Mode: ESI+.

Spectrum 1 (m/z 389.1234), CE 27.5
121.0651,100 C8H9O+
137.0598,17 C8H9O2+
300.0994,15 C17H16O5+•
165.0548,11 C9H9O3+
93.0705,10 C7H9+
285.0763,10 C16H13O5+
103.0547,9 C8H7+
217.0859,9 C13H13O3+
371.1492,7
181.0500,7 C9H9O4+
91.0548,6 C7H7+
353.1376,6
167.0705,6 C9H11O3+
321.1115,5
239.0697,4
Interpretation: Best ion formula, uncertain: C20H21O8+.

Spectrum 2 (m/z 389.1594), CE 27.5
165.0548,100 C9H9O3+
151.0392,52 C8H7O3+
137.0598,45 C8H9O2+
151.0754,34 C9H11O2+
217.0861,33 C13H13O3+
371.1490,19 C21H23O6+ loss of H2O
203.0705,18 C12H11O3+
341.1388,17 C20H21O5+ loss of CH4O2
189.0912,17 C12H13O2+
205.0860,13 C12H13O3+
81.0343,12 C5H5O+
353.1383,11 C21H21O5+ loss of 2 H2O
157.0649,10 C11H9O+
129.0701,9 C10H9+
203.1071,9 C13H15O2+
247.0970,7 C14H15O4+
122.0365,7
175.0755,6 C11H11O2+
79.0550,6 C6H7+
335.1275,5 C21H19O4+ loss of 3 H2O
300.0990,5
389.1601,5 C21H25O7+ (precursor)
Interpretation: The ion is C21H25O7+.

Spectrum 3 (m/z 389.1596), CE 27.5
181.0497,100 C9H9O4+
137.0598,75 C8H9O2+
389.1599,58 C21H25O7+ (precursor)
209.0813,57 C11H13O4+
177.0547,41 C10H9O3+
167.0705,36 C9H11O3+
121.0652,36 C8H9O+
55.0187,34 C3H3O+
165.0549,32 C9H9O3+
131.0495,26 C9H7O+
371.1491,23 C21H23O6+ loss of H2O
103.0547,23 C8H7+
175.0756,20 C11H11O2+
217.0857,19 C13H13O3+
91.0548,18 C7H7+
149.0602,17 C9H9O2+
151.0391,17 C8H7O3+
129.0700,16 C10H9+
300.0997,16 C17H16O5+•
189.0913,14 C12H13O2+
107.0495,12 C7H7O+
339.1227,11 C20H19O5+ loss of CH6O2
Interpretation: The ion is C21H25O7+. Likely class: Furanoid lignans.

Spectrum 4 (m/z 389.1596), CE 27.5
181.0497,100 C9H9O4+
137.0598,75 C8H9O2+
389.1599,58 C21H25O7+ (precursor)
209.0813,57 C11H13O4+
177.0547,41 C10H9O3+
167.0705,36 C9H11O3+
121.0652,36 C8H9O+
55.0187,34 C3H3O+
165.0549,32 C9H9O3+
131.0495,26 C9H7O+
371.1491,23 C21H23O6+ loss of H2O
103.0547,23 C8H7+
175.0756,20 C11H11O2+
217.0857,19 C13H13O3+
91.0548,18 C7H7+
149.0602,17 C9H9O2+
151.0391,17 C8H7O3+
129.0700,16 C10H9+
300.0997,16 C17H16O5+•
189.0913,14 C12H13O2+
107.0495,12 C7H7O+
339.1227,11 C20H19O5+ loss of CH6O2
Interpretation: The ion is C21H25O7+.

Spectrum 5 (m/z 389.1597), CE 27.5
359.1491,100 C20H23O6+ loss of CH2O
167.0705,71 C9H11O3+
389.1598,29 C21H25O7+ (precursor)
181.0496,27 C9H9O4+
137.0598,24 C8H9O2+
341.1386,19 C20H21O5+ loss of CH4O2
371.1490,16 C21H23O6+ loss of H2O
187.0756,14 C12H11O2+
175.0757,13 C11H11O2+
121.0652,13 C8H9O+
177.0547,11 C10H9O3+
189.0912,10 C12H13O2+
131.0495,9 C9H7O+
249.0914,9
107.0495,9 C7H7O+
157.0649,8 C11H9O+
103.0547,7 C8H7+
55.0187,7 C3H3O+
309.1130,7 C19H17O4+ loss of C2H8O3
163.0755,7 C10H11O2+
277.0864,7 C18H13O3+
209.0812,7 C11H13O4+
Interpretation: The ion is C21H25O7+.

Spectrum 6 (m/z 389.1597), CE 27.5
121.0651,100 C8H9O+
137.0599,16 C8H9O2+
165.0549,13 C9H9O3+
300.0996,12 C17H16O5+•
93.0705,10 C7H9+
217.0861,10 C13H13O3+
285.0759,9 C16H13O5+
103.0548,9 C8H7+
91.0549,8 C7H7+
371.1494,8 C21H23O6+ loss of H2O
181.0499,7 C9H9O4+
167.0705,5 C9H11O3+
353.1392,5 C21H21O5+ loss of 2 H2O
95.0495,4 C6H7O+
Interpretation: The ion is C21H25O7+.

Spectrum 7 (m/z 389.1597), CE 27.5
151.0393,100 C8H7O3+
151.0754,29 C9H11O2+
137.0599,22 C8H9O2+
203.0704,18 C12H11O3+
203.1068,14 C13H15O2+
341.1389,12 C20H21O5+ loss of CH4O2
165.0549,11 C9H9O3+
371.1494,9 C21H23O6+ loss of H2O
217.0864,9 C13H13O3+
81.0343,9 C5H5O+
205.0864,8 C12H13O3+
353.1382,7 C21H21O5+ loss of 2 H2O
172.0884,7
189.0912,7 C12H13O2+
161.0962,6 C11H13O+
209.1002,6
191.0703,5 C11H11O3+
221.0810,5 C12H13O4+
233.0800,5
136.0524,4
208.0969,4
175.0751,4 C11H11O2+
Interpretation: The ion is C21H25O7+.

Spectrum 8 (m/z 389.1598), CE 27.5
165.0549,100 C9H9O3+
137.0599,61 C8H9O2+
300.0995,51 C17H16O5+•
217.0862,35 C13H13O3+
285.0761,32 C16H13O5+
81.0343,30 C5H5O+
371.1495,29 C21H23O6+ loss of H2O
151.0754,28 C9H11O2+
353.1385,22 C21H21O5+ loss of 2 H2O
167.0705,15 C9H11O3+
189.0914,13 C12H13O2+
157.0653,11 C11H9O+
205.0863,11 C12H13O3+
151.0391,11 C8H7O3+
219.1018,11 C13H15O3+
247.0977,11 C14H15O4+
175.0750,10 C11H11O2+
321.1123,10 C20H17O4+ loss of CH8O3
131.0496,10 C9H7O+
129.0707,10 C10H9+
239.0703,9 C15H11O3+
341.1392,9 C20H21O5+ loss of CH4O2
Interpretation: The ion is C21H25O7+.

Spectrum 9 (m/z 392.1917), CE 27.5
213.1123,100 C11H17O4+
167.0705,87 C9H11O3+
107.0496,37 C7H7O+
163.0755,33 C10H11O2+
195.1018,26 C11H15O3+
135.0806,10 C9H11O+
85.0291,8 C4H5O2+
286.1810,5
288.1964,4
79.0551,4 C6H7+
Interpretation: C17H30NO9+; most likely C17H26O9 as [M+NH4]+. No structure assigned.
Chance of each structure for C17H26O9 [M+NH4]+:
  Dihydrosyringin, COc1cc(CCCO)cc(OC)c1OC1OC(CO)C(O)C(O)C1O 0.47
  not listed 0.53

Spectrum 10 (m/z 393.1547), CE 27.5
121.0651,100 C8H9O+
93.0705,9 C7H9+
103.0548,7 C8H7+
91.0549,6 C7H7+
181.0497,5 C9H9O4+
Interpretation: C20H25O8+; most likely C20H24O8 as [M+H]+. No structure assigned.

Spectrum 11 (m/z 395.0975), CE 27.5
147.0442,100 C9H7O2+
119.0495,26 C8H7O+
91.0549,10 C7H7+
109.0288,6 C6H5O2+
81.0343,5 C5H5O+
127.0391,4 C6H7O3+
Interpretation: Best ion formula, uncertain: C18H19O10+.

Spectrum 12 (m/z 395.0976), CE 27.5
147.0442,100 C9H7O2+
119.0495,23 C8H7O+
91.0549,9 C7H7+
109.0289,7 C6H5O2+
81.0342,5 C5H5O+
127.0393,5 C6H7O3+
Interpretation: Best ion formula, uncertain: C18H19O10+.

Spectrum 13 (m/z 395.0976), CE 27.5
147.0442,100 C9H7O2+
119.0496,26 C8H7O+
91.0549,9 C7H7+
109.0289,7 C6H5O2+
81.0343,5 C5H5O+
127.0394,5 C6H7O3+
Interpretation: Best ion formula, uncertain: C18H19O10+.

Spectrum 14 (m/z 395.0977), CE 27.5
147.0442,100 C9H7O2+
119.0496,26 C8H7O+
91.0549,12 C7H7+
109.0288,6 C6H5O2+
Interpretation: Best ion formula, uncertain: C18H19O10+.

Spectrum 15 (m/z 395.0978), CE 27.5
147.0442,100 C9H7O2+
119.0496,25 C8H7O+
91.0549,11 C7H7+
109.0289,7 C6H5O2+
81.0342,5 C5H5O+
127.0393,5 C6H7O3+
395.0975,4 C18H19O10+ (precursor)
Interpretation: Best ion formula, uncertain: C18H19O10+.

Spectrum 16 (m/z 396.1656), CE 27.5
336.1443,100 C17H22NO6+ loss of C2H4O2
294.1336,86 C15H20NO5+
137.0599,62 C8H9O2+
180.0656,58 C9H10NO3+
121.0651,20 C8H9O+
91.0549,14 C7H7+
119.0495,7 C8H7O+
69.0708,7 C5H9+
354.1547,6 C17H24NO7+ loss of C2H2O
152.0704,6 C8H10NO2+
73.0294,5 C3H5O2+
151.0387,5 C8H7O3+
165.0546,5 C9H9O3+
Interpretation: C19H26NO8+; most likely C19H25NO8 as [M+H]+. No structure assigned.
Chance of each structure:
  Oleuropein aglycone, CC=C1C(O)OC=C(C(=O)OC)C1CC(=O)OCCc1ccc(O)c(O)c1 as [M+NH4]+ 0.08
  CCC(=O)OC(C)CNC(Cc1ccc(OC(C)=O)c(OC(C)=O)c1)C(=O)O as [M+H]+ 0.07
  CC(=O)Oc1ccc(CC(N)C(=O)OC(C)C(C)OC(C)=O)cc1OC(C)=O as [M+H]+ 0.05
  not listed 0.80

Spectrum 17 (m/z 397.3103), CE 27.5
149.1326,100 C11H17+
161.1327,75 C12H17+
397.3100,34 C27H41O2+ (precursor)
107.0860,30 C8H11+
119.0858,28 C9H11+
93.0705,28 C7H9+
189.1640,28 C14H21+
105.0703,24 C8H9+
163.1484,23 C12H19+
81.0706,23 C6H9+
95.0861,19 C7H11+
175.1485,18 C13H19+
147.1169,18 C11H15+
203.1797,18 C15H23+
121.1015,17 C9H13+
133.1013,17 C10H13+
201.1639,13 C15H21+
351.3043,10 C26H39+ loss of CH2O2
91.0548,10 C7H7+
79.0550,9 C6H7+
109.1014,8 C8H13+
69.0707,8 C5H9+
Interpretation: The ion is C27H41O2+.

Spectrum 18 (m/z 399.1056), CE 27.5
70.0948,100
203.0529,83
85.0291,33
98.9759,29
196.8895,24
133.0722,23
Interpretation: No annotation.

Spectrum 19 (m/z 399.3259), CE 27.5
191.1795,100 C14H23+
95.0861,98 C7H11+
399.3254,65 C27H43O2+ (precursor)
107.0860,57 C8H11+
135.1169,55 C10H15+
121.1015,52 C9H13+
81.0706,50 C6H9+
109.1015,40 C8H13+
93.0705,39 C7H9+
149.1327,33 C11H17+
119.0858,31 C9H11+
209.1537,31 C13H21O2+
133.1013,25 C10H13+
147.1169,25 C11H15+
105.0704,22 C8H9+
195.1379,21 C12H19O2+
67.0551,20 C5H7+
203.1797,20 C15H23+
69.0707,20 C5H9+
217.1949,17 C16H25+
163.1483,15 C12H19+
55.0551,14 C4H7+
Interpretation: Level 3: related to the [M+H-2H2O]+ ion of Obeticholic acid, CCC1C(O)C2C3CCC(C(C)CCC(=O)O)C3(C)CCC2C2(C)CCC(O)CC12, with +CH2 (+14.0157 Da). Ion formula C27H43O2+. Likely change: one more CH2 (methylated form or homolog).

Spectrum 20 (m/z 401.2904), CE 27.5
239.2372,100 C16H31O+
97.0290,76 C5H5O2+
57.0708,60 C4H9+
71.0864,48 C5H11+
95.0862,43 C7H11+
127.0393,32 C6H7O3+
81.0706,31 C6H9+
85.1019,26 C6H13+
109.1017,26 C8H13+
83.0863,25 C6H11+
99.0446,23 C5H7O2+
67.0551,17 C5H7+
69.0707,15 C5H9+
81.0344,15 C5H5O+
109.0289,15 C6H5O2+
55.0551,14 C4H7+
97.1017,11 C7H13+
69.0344,11 C4H5O+
123.1171,11 C9H15+
93.0704,7 C7H9+
145.0498,7 C6H9O4+
137.1327,6 C10H17+
Interpretation: The ion is C22H41O6+.

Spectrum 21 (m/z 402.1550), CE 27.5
222.0762,100 C11H12NO4+
121.0652,18 C8H9O+
208.0607,10 C10H10NO4+
328.1183,8 C18H18NO5+ loss of C3H6O2
177.0785,4
Interpretation: The ion is C21H24NO7+.

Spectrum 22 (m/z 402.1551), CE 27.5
328.1181,100 C18H18NO5+ loss of C3H6O2
164.0707,81 C9H10NO2+
250.1076,58 C13H16NO4+
206.1178,57 C12H16NO2+
123.0443,54 C7H7O2+
121.0651,48 C8H9O+
119.0495,34 C8H7O+
147.0442,22 C9H7O2+
165.0549,20 C9H9O3+
95.0497,18 C6H7O+
204.1022,17 C12H14NO2+
91.0548,14 C7H7+
93.0705,13 C7H9+
103.0547,12 C8H7+
232.0971,11 C13H14NO3+
174.0914,10 C11H12NO+
146.0602,7 C9H8NO+
172.0757,7 C11H10NO+
190.0866,6 C11H12NO2+
178.0867,5 C10H12NO2+
218.0819,5 C12H12NO3+
Interpretation: Best ion formula, uncertain: C21H24NO7+.

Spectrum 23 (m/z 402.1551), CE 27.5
180.0657,100 C9H10NO3+
222.0763,64 C11H12NO4+
121.0652,38 C8H9O+
166.0501,10 C8H8NO3+
328.1183,10 C18H18NO5+ loss of C3H6O2
152.0706,5 C8H10NO2+
93.0704,5 C7H9+
Interpretation: The ion is C21H24NO7+.

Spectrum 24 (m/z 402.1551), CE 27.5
222.0763,100 C11H12NO4+
180.0657,82 C9H10NO3+
121.0651,39 C8H9O+
328.1183,13 C18H18NO5+ loss of C3H6O2
166.0501,8 C8H8NO3+
208.0605,7 C10H10NO4+
93.0704,5 C7H9+
Interpretation: The ion is C21H24NO7+.

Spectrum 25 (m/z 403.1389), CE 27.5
121.0651,100 C8H9O+
93.0705,10 C7H9+
103.0548,9 C8H7+
91.0548,7 C7H7+
181.0495,4 C9H9O4+
Interpretation: Best ion formula, uncertain: C21H23O8+.

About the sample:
Study organism: Osmanthus fragrans
Acquired on: Q Exactive
Title: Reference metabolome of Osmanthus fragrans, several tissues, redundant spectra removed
